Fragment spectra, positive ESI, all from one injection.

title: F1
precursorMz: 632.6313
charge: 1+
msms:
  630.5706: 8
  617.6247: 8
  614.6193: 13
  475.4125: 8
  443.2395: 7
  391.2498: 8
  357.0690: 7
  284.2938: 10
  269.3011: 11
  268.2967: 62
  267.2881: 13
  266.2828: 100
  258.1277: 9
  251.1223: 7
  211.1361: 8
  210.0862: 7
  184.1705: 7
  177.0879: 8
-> Composition C42H82NO2+; not identified further. Elutes at 726 s.
Chance of each structure for C42H81NO2 [M+H]+: 9% N-[(E,2S,3R)-3-hydroxyoctadec-4-en-2-yl]tetracos-15-enamide, CCCCCCCCC=CCCCCCCCCCCCCCC(=O)NC(C)C(O)C=CCCCCCCCCCCCCC; 91% none of these
Peaks: 266.2828 C18H36N+; 284.2938 C18H38NO+

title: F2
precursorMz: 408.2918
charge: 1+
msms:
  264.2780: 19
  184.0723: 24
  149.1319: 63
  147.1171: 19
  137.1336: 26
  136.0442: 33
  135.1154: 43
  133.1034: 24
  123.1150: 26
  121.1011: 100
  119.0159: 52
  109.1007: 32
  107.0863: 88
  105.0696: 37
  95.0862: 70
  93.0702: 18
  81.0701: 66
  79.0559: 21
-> Composition C24H42NO2S+; not identified further. Elutes at 464 s.
Peaks: 81.0701 C6H9+; 93.0702 C7H9+; 95.0862 C7H11+; 105.0696 C8H9+; 107.0863 C8H11+; 109.1007 C8H13+; 119.0159 C4H7O2S+; 121.1011 C9H13+; 147.1171 C11H15+; 149.1319 C11H17+

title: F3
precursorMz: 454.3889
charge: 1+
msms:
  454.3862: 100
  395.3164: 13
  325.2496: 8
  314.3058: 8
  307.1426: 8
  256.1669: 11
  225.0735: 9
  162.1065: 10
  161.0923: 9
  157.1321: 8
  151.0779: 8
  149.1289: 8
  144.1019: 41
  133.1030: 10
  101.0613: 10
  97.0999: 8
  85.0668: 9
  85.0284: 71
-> Fragments are those of a acylcarnitine. Mass fits CAR 20:1, C27H51NO4, as [M+H]+. Elutes at 510 s.
Peaks: 85.0284 C4H5O2+; 144.1019 C7H14NO2+; 314.3058 C19H40NO2+; 395.3164 C24H43O4+; 454.3862 C27H52NO4+ precursor

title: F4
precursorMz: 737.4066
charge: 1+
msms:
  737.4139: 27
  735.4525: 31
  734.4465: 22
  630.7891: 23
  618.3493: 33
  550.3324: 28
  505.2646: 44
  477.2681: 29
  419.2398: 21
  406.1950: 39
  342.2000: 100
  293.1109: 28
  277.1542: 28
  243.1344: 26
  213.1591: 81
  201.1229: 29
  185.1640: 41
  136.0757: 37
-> C35H57N6O11+; most likely C35H56N6O11 as [M+H]+. No structure assigned. Elutes at 226 s.
Peaks: 136.0757 C8H10NO+; 185.1640 C10H21N2O+; 201.1229 C9H17N2O3+; 213.1591 C11H21N2O2+; 277.1542 C15H21N2O3+; 550.3324 C25H48N3O10+; 618.3493 C31H48N5O8+; 737.4139 C35H57N6O11+ precursor

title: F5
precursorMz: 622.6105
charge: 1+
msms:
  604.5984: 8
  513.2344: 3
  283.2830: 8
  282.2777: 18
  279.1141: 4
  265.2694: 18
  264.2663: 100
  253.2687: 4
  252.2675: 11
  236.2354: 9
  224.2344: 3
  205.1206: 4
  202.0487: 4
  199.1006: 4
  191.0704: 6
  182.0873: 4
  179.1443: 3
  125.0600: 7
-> Fragments are those of a ceramide. Mass fits Cer 18:1;O2/22:0, C40H79NO3, as [M+H]+. Elutes at 623 s.
Peaks: 125.0600 C7H9O2+; 252.2675 C17H34N+; 282.2777 C18H36NO+

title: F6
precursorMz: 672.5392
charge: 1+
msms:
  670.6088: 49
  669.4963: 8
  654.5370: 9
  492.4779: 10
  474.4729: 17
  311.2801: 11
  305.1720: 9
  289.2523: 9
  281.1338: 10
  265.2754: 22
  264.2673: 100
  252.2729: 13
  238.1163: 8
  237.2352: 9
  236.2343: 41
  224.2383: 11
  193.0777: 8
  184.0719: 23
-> hexosylceramide; HexCer 18:1;O2/14:0; C38H73NO8; [M+H]+. Double-bond positions are not determined. Elutes at 615 s.
Peaks: 224.2383 C15H30N+; 264.2673 C18H34N+; 289.2523 C20H33O+; 492.4779 C32H62NO2+

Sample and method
Source: Homo sapiens
Acquired on: maXis
Run details: extract: ethyl acetate and methanol; material: sputum; clinical group: cystic fibrosis; method: Bruker maXis Impact II, C18 reversed-phase LC-MS/MS
Data set: Longitudinal CF Sputum Samples
MassIVE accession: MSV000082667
